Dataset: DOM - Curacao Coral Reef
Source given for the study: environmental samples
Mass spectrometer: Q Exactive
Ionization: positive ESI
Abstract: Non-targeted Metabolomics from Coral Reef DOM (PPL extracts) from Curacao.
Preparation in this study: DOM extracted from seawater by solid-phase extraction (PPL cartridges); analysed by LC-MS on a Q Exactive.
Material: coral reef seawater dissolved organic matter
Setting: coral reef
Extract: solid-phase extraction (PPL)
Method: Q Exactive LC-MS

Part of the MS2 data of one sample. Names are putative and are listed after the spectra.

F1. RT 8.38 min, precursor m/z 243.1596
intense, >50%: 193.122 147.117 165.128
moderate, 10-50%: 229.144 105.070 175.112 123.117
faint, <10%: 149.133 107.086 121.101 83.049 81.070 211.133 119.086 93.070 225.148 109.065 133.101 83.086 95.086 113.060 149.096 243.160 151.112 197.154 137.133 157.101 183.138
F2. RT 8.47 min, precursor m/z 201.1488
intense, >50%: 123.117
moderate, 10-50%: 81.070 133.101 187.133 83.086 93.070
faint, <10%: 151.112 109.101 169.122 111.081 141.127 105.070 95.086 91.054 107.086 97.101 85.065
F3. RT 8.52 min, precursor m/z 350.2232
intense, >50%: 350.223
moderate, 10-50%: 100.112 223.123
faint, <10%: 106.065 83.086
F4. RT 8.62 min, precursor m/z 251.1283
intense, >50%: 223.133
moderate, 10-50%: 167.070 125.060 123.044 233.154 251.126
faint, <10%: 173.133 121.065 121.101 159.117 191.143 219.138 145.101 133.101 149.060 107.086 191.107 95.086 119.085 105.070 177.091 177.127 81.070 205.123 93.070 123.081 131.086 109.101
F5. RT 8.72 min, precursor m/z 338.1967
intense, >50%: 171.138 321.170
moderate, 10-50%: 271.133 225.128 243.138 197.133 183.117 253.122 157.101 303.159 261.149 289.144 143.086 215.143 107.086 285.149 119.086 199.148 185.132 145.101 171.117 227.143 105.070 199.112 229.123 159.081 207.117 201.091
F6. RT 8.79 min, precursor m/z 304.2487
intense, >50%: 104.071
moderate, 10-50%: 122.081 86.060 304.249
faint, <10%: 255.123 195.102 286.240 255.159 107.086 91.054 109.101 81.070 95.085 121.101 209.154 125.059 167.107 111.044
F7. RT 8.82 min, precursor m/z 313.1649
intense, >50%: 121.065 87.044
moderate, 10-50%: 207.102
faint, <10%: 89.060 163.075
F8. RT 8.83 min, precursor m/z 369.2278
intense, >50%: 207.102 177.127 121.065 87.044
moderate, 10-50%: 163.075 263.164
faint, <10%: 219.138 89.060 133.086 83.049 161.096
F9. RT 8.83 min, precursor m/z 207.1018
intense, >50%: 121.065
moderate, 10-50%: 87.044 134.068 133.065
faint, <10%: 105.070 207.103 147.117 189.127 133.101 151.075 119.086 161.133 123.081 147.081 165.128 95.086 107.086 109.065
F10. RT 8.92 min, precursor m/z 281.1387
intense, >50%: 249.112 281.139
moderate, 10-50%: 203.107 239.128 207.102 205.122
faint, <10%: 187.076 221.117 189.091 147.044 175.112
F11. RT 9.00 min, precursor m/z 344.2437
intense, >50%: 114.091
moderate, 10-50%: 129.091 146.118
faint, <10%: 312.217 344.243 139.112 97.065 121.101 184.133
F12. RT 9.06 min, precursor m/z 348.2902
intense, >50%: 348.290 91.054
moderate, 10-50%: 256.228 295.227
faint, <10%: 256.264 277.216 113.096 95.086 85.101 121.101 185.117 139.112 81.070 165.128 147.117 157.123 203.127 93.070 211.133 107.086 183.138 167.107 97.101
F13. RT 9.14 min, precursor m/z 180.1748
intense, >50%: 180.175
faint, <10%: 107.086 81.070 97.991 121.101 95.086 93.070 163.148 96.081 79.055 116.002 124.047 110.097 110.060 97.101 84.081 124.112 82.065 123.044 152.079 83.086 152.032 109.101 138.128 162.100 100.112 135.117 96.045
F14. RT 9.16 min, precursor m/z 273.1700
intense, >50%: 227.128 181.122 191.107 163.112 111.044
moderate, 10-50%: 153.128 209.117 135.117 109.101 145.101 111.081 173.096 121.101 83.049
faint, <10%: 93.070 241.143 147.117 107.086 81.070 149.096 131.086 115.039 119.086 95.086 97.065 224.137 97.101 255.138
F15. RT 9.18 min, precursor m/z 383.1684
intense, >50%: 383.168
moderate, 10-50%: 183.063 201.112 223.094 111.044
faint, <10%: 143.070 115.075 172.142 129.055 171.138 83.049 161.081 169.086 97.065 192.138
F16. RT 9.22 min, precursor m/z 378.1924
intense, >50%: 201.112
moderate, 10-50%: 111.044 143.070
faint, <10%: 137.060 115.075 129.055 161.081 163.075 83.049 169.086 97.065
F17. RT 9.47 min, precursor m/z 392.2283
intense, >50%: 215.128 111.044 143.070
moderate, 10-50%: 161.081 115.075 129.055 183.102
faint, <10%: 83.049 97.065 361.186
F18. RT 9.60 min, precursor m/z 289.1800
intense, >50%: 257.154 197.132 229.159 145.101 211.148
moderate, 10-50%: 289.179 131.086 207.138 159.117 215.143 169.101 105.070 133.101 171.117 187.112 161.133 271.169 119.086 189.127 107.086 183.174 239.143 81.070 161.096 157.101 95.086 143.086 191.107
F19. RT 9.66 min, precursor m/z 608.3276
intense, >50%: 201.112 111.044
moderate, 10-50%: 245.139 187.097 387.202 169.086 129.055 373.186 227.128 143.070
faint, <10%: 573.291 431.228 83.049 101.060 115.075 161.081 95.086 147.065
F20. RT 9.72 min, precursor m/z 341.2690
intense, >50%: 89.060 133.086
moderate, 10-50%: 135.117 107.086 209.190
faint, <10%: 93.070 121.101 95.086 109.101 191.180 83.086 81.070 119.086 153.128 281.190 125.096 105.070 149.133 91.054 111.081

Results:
F1 (243.1596): Ion formula C13H23O4+; adduct and structure open.
Fragment ions: 81.070 C6H9+; 83.049 C5H7O+; 93.070 C7H9+; 105.070 C8H9+; 107.086 C8H11+; 119.086 C9H11+; 121.101 C9H13+; 123.117 C9H15+; 147.117 C11H15+ (loss of C2H8O4); 149.133 C11H17+ (loss of C2H6O4); 165.128 C11H17O+ (loss of C2H6O3); 175.112 C12H15O+ (loss of CH8O3); 193.122 C12H17O2+ (loss of CH6O2); 211.133 C12H19O3+ (loss of CH4O); 225.148 C13H21O3+ (loss of H2O); 229.144 C12H21O4+ (loss of CH2); 243.160 C13H23O4+ (precursor)
F2 (201.1488): Ion formula C11H21O3+; adduct and structure open. Likely class: Fatty Acyls.
Fragment ions: 81.070 C6H9+; 83.086 C6H11+; 91.054 C7H7+; 93.070 C7H9+; 95.086 C7H11+; 97.101 C7H13+; 105.070 C8H9+ (loss of C3H12O3); 107.086 C8H11+ (loss of C3H10O3); 109.101 C8H13+ (loss of C3H8O3); 111.081 C7H11O+ (loss of C4H10O2); 123.117 C9H15+ (loss of C2H6O3); 133.101 C10H13+ (loss of CH8O3); 141.127 C9H17O+ (loss of C2H4O2); 151.112 C10H15O+ (loss of CH6O2); 169.122 C10H17O2+ (loss of CH4O); 187.133 C10H19O3+ (loss of CH2)
F3 (350.2232): Ion formula probably C22H28N3O+.
Fragment ions: 100.112 C6H14N+; 106.065 C7H8N+; 223.123 C15H15N2+; 350.223 C22H28N3O+ (precursor)
F4 (251.1283): Ion formula C14H19O4+; adduct and structure open.
Fragment ions: 81.070 C6H9+; 93.070 C7H9+; 95.086 C7H11+; 105.070 C8H9+; 107.086 C8H11+; 109.101 C8H13+; 119.085 C9H11+; 121.065 C8H9O+; 121.101 C9H13+; 123.044 C7H7O2+; 123.081 C8H11O+; 125.060 C7H9O2+; 131.086 C10H11+; 133.101 C10H13+; 145.101 C11H13+; 149.060 C9H9O2+; 159.117 C12H15+ (loss of C2H4O4); 167.070 C9H11O3+ (loss of C5H8O); 173.133 C13H17+ (loss of CH2O4); 177.091 C11H13O2+ (loss of C3H6O2); 177.127 C12H17O+ (loss of C2H2O3); 191.107 C12H15O2+ (loss of C2H4O2); 205.123 C13H17O2+ (loss of CH2O2); 223.133 C13H19O3+ (loss of CO); 251.126 C14H19O4+ (precursor)
F5 (338.1967): Likely formula C18H24O5 ([M+NH4]+, ion C18H28NO5+).
Fragment ions: 105.070 C8H9+; 107.086 C8H11+; 119.086 C9H11+; 143.086 C11H11+; 145.101 C11H13+; 157.101 C12H13+; 159.081 C11H11O+; 171.117 C13H15+; 171.138 C10H19O2+; 183.117 C14H15+; 185.132 C14H17+; 197.133 C15H17+; 199.148 C15H19+; 207.117 C16H15+; 215.143 C15H19O+; 225.128 C16H17O+; 227.143 C16H19O+; 229.123 C15H17O2+; 243.138 C16H19O2+ (loss of C2H9NO3); 253.122 C17H17O2+ (loss of CH11NO3); 261.149 C16H21O3+ (loss of C2H7NO2); 271.133 C17H19O3+ (loss of CH9NO2); 285.149 C18H21O3+ (loss of 2 H2O + NH3); 289.144 C17H21O4+ (loss of CH7NO); 303.159 C18H23O4+ (loss of H2O + NH3); 321.170 C18H25O5+ (loss of NH3)
F6 (304.2487): Likely formula C16H33NO4 ([M+H]+, ion C16H34NO4+).
Fragment ions: 86.060 C4H8NO+; 104.071 C4H10NO2+; 122.081 C4H12NO3+; 304.249 C16H34NO4+ (precursor)
Possible structures for C16H33NO4 [M+H]+ (probability): [bis(2-hydroxyethyl)amino] dodecanoate, CCCCCCCCCCCC(=O)ON(CCO)CCO (0.26); [2-amino-3-hydroxy-2-(hydroxymethyl)propyl] dodecanoate, CCCCCCCCCCCC(=O)OCC(N)(CO)CO (0.04); not listed (0.70)
F7 (313.1649): Likely formula C16H24O6 ([M+H]+, ion C16H25O6+).
Fragment ions: 87.044 C4H7O2+; 121.065 C8H9O+; 207.102 C12H15O3+
Possible structures for C16H24O6 [M+H]+ (probability): COc1ccc(CCC(=O)OCCOCCOCCO)cc1 (in silico) (0.16); not listed (0.84)
F8 (369.2278): Ion formula C20H33O6+; adduct and structure open. Likely class: Benzene and substituted derivatives.
Fragment ions: 87.044 C4H7O2+; 89.060 C4H9O2+; 121.065 C8H9O+; 163.075 C10H11O2+; 177.127 C12H17O+; 207.102 C12H15O3+; 219.138 C14H19O2+; 263.164 C16H23O3+
F9 (207.1018): Ion formula C12H15O3+; adduct and structure open.
Fragment ions: 87.044 C4H7O2+; 105.070 C8H9+; 121.065 C8H9O+ (loss of C4H6O2); 133.065 C9H9O+ (loss of C3H6O2); 207.103 C12H15O3+ (precursor)
F10 (281.1387): Likely formula C15H20O5 ([M+H]+, ion C15H21O5+).
Fragment ions: 187.076 C12H11O2+ (loss of C3H10O3); 203.107 C13H15O2+ (loss of C2H6O3); 205.122 C13H17O2+ (loss of C2H4O3); 207.102 C12H15O3+ (loss of C3H6O2); 239.128 C13H19O4+ (loss of C2H2O); 249.112 C14H17O4+ (loss of CH4O); 281.139 C15H21O5+ (precursor)
F11 (344.2437): Likely formula C18H33NO5 ([M+H]+, ion C18H34NO5+). Likely class: Fatty Acyls.
Fragment ions: 114.091 C6H12NO+; 129.091 C7H13O2+; 146.118 C7H16NO2+; 312.217 C17H30NO4+ (loss of CH4O); 344.243 C18H34NO5+ (precursor)
Possible structures for C18H33NO5 [M+H]+ (probability): COC(=O)CCCCCCCCC(=O)NCCCCCC(=O)OC (in silico) (0.07); O=C(O)CCCCCCCCCCC(=O)NCCCCCC(=O)O (in silico) (0.04); not listed (0.89)
F12 (348.2902): Likely formula C22H38NO2 ([M]+, ion C22H38NO2+).
Fragment ions: 85.101 C6H13+; 91.054 C7H7+; 95.086 C7H11+; 113.096 C7H13O+; 121.101 C9H13+; 139.112 C9H15O+; 256.228 C15H30NO2+ (loss of C7H8); 256.264 C16H34NO+ (loss of C6H4O); 277.216 C18H29O2+ (loss of C4H9N); 348.290 C22H38NO2+ (precursor)
Possible structures for C22H38NO2 [M]+ (probability): C[N+](C)(CCCCCCCCCCCCC(=O)O)Cc1ccccc1 (in silico) (0.19); not listed (0.81)
F13 (180.1748): Ion formula C12H22N+; adduct and structure open. Possibly formed in the source.
Fragment ions: 79.055 C6H7+; 81.070 C6H9+ (loss of C6H13N); 82.065 C5H8N+ (loss of C7H14); 83.086 C6H11+ (loss of C6H11N); 84.081 C5H10N+ (loss of C7H12); 93.070 C7H9+ (loss of C5H13N); 95.086 C7H11+ (loss of C5H11N); 96.081 C6H10N+ (loss of C6H12); 97.101 C7H13+ (loss of C5H9N); 100.112 C6H14N+ (loss of C6H8); 107.086 C8H11+ (loss of C4H11N); 109.101 C8H13+ (loss of C4H9N); 110.097 C7H12N+ (loss of C5H10); 121.101 C9H13+ (loss of C3H9N); 124.112 C8H14N+ (loss of C4H8); 135.117 C10H15+ (loss of C2H7N); 138.128 C9H16N+ (loss of C3H6); 163.148 C12H19+ (loss of NH3); 180.175 C12H22N+ (precursor)
F14 (273.1700): Likely formula C14H24O5 ([M+H]+, ion C14H25O5+).
Fragment ions: 81.070 C6H9+; 83.049 C5H7O+; 93.070 C7H9+; 95.086 C7H11+; 97.065 C6H9O+; 97.101 C7H13+; 107.086 C8H11+; 109.101 C8H13+; 111.044 C6H7O2+; 111.081 C7H11O+; 115.039 C5H7O3+; 119.086 C9H11+; 121.101 C9H13+; 131.086 C10H11+; 135.117 C10H15+; 145.101 C11H13+; 147.117 C11H15+; 149.096 C10H13O+; 153.128 C10H17O+; 163.112 C11H15O+; 173.096 C12H13O+; 181.122 C11H17O2+ (loss of C3H8O3); 191.107 C12H15O2+ (loss of C2H10O3); 209.117 C12H17O3+ (loss of C2H8O2); 227.128 C12H19O4+ (loss of C2H6O); 241.143 C13H21O4+ (loss of CH4O)
F15 (383.1684): Likely formula C17H28O8 ([M+Na]+, ion C17H28NaO8+).
Fragment ions: 83.049 C5H7O+; 111.044 C6H7O2+; 115.075 C6H11O2+; 129.055 C6H9O3+; 143.070 C7H11O3+; 171.138 C10H19O2+; 183.063 C7H12NaO4+; 201.112 C10H17O4+; 223.094 C10H16NaO4+; 383.168 C17H28NaO8+ (precursor)
F16 (378.1924): Likely formula C20H24O6 ([M+NH4]+, ion C20H28NO6+).
Fragment ions: 111.044 C6H7O2+; 115.075 C6H11O2+; 129.055 C6H9O3+; 137.060 C8H9O2+; 143.070 C7H11O3+; 201.112 C10H17O4+
Possible structures for C20H24O6 [M+NH4]+ (probability): Dibenzo-18-crown-6, c1ccc2c(c1)OCCOCCOc1ccccc1OCCOCCO2 (0.10); not listed (0.90)
F17 (392.2283): Likely formula C18H30O8 ([M+NH4]+, ion C18H34NO8+).
Fragment ions: 83.049 C5H7O+; 97.065 C6H9O+; 111.044 C6H7O2+; 115.075 C6H11O2+; 129.055 C6H9O3+; 143.070 C7H11O3+; 161.081 C7H13O4+; 183.102 C10H15O3+; 215.128 C11H19O4+; 361.186 C17H29O8+ (loss of CH5N)
Possible structures for C18H30O8 [M+NH4]+ (probability): COC(=O)CCCCC(=O)OCCCCOC(=O)CCCCC(=O)OC (0.31); not listed (0.69)
F18 (289.1800): Ion formula C18H25O3+; adduct and structure open.
Fragment ions: 81.070 C6H9+; 95.086 C7H11+; 105.070 C8H9+; 107.086 C8H11+; 119.086 C9H11+; 131.086 C10H11+; 133.101 C10H13+; 143.086 C11H11+; 145.101 C11H13+; 157.101 C12H13+; 159.117 C12H15+; 161.096 C11H13O+; 161.133 C12H17+; 169.101 C13H13+; 171.117 C13H15+; 187.112 C13H15O+; 189.127 C13H17O+; 191.107 C12H15O2+ (loss of C6H10O); 197.132 C15H17+ (loss of C3H8O3); 207.138 C13H19O2+ (loss of C5H6O); 211.148 C16H19+ (loss of C2H6O3); 215.143 C15H19O+ (loss of C3H6O2); 229.159 C16H21O+ (loss of C2H4O2); 239.143 C17H19O+ (loss of CH6O2); 257.154 C17H21O2+ (loss of CH4O); 271.169 C18H23O2+ (loss of H2O); 289.179 C18H25O3+ (precursor)
F19 (608.3276): Likely formula C28H46O13 ([M+NH4]+, ion C28H50NO13+).
Fragment ions: 83.049 C5H7O+; 101.060 C5H9O2+; 111.044 C6H7O2+; 115.075 C6H11O2+; 129.055 C6H9O3+; 143.070 C7H11O3+; 161.081 C7H13O4+; 169.086 C9H13O3+; 187.097 C9H15O4+; 201.112 C10H17O4+; 227.128 C12H19O4+; 245.139 C12H21O5+; 373.186 C18H29O8+; 387.202 C19H31O8+; 431.228 C21H35O9+; 573.291 C28H45O12+ (loss of H2O + NH3)
F20 (341.2690): Ion formula C20H37O4+; adduct and structure open.
Fragment ions: 93.070 C7H9+; 95.086 C7H11+; 107.086 C8H11+; 109.101 C8H13+; 121.101 C9H13+; 135.117 C10H15+; 209.190 C14H25O+
